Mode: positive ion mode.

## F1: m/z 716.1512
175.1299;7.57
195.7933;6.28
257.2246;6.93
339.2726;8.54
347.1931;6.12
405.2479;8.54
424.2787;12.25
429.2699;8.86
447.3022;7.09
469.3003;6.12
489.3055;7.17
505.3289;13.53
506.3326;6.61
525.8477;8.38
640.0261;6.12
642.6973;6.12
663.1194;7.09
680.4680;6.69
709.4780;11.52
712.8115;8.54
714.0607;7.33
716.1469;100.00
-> Not annotated. RT 13.8 min.

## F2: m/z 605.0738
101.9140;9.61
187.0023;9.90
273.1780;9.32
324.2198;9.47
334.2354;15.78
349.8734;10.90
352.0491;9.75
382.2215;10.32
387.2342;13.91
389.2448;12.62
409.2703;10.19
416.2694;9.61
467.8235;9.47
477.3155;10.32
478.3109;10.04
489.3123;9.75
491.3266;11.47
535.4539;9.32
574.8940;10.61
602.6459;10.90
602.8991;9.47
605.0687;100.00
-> Unknown. RT 13.1 min.

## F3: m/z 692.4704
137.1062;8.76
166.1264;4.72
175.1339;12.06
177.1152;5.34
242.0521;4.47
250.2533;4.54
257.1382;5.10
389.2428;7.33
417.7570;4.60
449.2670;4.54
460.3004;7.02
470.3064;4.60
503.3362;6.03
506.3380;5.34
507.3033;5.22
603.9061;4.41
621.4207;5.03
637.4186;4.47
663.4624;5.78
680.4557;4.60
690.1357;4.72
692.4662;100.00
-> Not annotated. RT 13.4 min.

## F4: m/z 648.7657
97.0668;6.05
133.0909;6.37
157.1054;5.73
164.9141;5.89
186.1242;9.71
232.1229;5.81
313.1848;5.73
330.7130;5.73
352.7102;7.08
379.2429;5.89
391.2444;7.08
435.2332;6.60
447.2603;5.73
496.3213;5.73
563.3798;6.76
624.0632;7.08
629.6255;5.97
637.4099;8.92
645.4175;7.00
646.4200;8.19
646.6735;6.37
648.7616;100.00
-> No annotation. RT 12.9 min.

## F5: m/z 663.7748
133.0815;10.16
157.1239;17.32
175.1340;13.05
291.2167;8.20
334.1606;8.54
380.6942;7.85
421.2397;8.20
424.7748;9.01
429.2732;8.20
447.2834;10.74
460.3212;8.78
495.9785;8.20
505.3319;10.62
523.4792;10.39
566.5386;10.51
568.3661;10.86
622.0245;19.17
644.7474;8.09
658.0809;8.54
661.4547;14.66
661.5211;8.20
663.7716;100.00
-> Unassigned. RT 12.8 min.

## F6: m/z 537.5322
254.2411;6.39
264.2698;6.54 C18H34N+
281.2943;21.77 C18H37N2+
282.2785;100.00 C18H36NO+
283.2831;28.00
284.2806;5.71
299.3056;25.71 C18H39N2O+
300.3059;4.05
310.3168;7.38
535.2740;6.03
-> Likely formula C34H68N2O2 ([M+H]+, ion C34H69N2O2+). Likely class: Fatty Acyls. Confidence 0.94. RT 14.0 min.
Structure candidates for C34H68N2O2 [M+H]+, most likely first: 56% N-[2-(hexadecanoylamino)ethyl]hexadecanamide, CCCCCCCCCCCCCCCC(=O)NCCNC(=O)CCCCCCCCCCCCCCC; 44% other

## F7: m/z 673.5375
91.0514;4.56
121.1013;6.77 C9H13+
125.0965;5.49 C8H13O+
135.1185;4.58
145.1011;5.08 C11H13+
149.1342;5.18
215.1778;4.74 C16H23+
216.1822;5.26
227.1437;6.04 C16H19O+
245.1539;16.74 C16H21O2+
259.1676;4.79 C17H23O2+
265.2519;6.98 C18H33O+
283.2631;4.69 C18H35O2+
309.2550;40.87 C23H33+
310.2593;12.87
319.2419;5.31 C24H31+
337.2509;28.59 C24H33O+
338.2543;9.27
355.2618;100.00 C24H35O2+
356.2655;23.46
357.2758;12.68 C24H37O2+
373.2720;7.45 C24H37O3+
-> Likely formula C42H72O6 ([M+H]+, ion C42H73O6+). Likely class: Steroids and steroid derivatives. Confidence 0.95. RT 12.8 min.
Structure candidates for C42H72O6 [M+H]+, most likely first: 9% CCCCCCC(O)CCCCCCCCCCC(=O)OC1CCC2(C)C(CCC3C2CC(=O)C2(C)C(C(C)CCC(=O)O)CCC32)C1 (in silico); 7% CCCCCCCCC=CCCCCCCCC(=O)OC1CCC2(C)C(C1)CC(O)C1C2CC(O)C2(C)C(C(C)CCC(=O)O)CCC12; 84% other

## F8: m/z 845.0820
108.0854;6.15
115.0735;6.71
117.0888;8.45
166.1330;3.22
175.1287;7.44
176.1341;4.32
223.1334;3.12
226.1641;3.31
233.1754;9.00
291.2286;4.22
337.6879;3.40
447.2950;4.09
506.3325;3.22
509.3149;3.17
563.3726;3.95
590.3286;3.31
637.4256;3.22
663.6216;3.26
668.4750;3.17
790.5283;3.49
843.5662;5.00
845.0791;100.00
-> Unknown. RT 13.0 min.

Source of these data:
Source: Homo sapiens
Mass spectrometer: maXis
Study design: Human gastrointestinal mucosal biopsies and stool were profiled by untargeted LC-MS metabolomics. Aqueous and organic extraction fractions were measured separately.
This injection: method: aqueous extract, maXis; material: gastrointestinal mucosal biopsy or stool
Project: Human dataset
Tags: Human, Gastrointestinal tract
MassIVE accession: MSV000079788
